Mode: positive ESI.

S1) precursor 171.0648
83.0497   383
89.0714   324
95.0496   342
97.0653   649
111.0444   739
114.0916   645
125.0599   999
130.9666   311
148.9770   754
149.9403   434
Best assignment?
The ion is C8H11O4+. May be an in-source fragment. Retention time: 33 s.
Peak formulas, by exact mass: 125.0599: C7H9O2+ (loss of CH2O2) | 111.0444: C6H7O2+ (loss of C2H4O2) | 97.0653: C6H9O+ (loss of C2H2O3) | 95.0496: C6H7O+ (loss of C2H4O3) | 83.0497: C5H7O+ (loss of C3H4O3)

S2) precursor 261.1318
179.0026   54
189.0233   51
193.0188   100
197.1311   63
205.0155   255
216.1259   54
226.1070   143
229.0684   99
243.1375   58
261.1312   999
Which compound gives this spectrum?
Unassigned. Retention time: 38 s.

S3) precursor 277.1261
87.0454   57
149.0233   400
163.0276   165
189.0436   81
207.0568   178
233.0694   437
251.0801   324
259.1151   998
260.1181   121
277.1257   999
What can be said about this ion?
Not annotated. Retention time: 38 s.

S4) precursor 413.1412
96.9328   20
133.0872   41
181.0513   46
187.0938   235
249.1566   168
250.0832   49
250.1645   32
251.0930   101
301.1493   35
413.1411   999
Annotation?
Unassigned. Retention time: 53 s.

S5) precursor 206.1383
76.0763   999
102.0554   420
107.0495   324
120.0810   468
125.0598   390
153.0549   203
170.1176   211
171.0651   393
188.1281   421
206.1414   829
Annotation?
No confident match or formula. Retention time: 35 s.

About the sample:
Listed for the study as a whole: Homo sapiens, environmental samples
Mass spectrometer: Orbitrap (Q-Exactive)
Study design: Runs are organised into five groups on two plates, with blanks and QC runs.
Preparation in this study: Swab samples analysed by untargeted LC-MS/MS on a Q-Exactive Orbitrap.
Material: swab
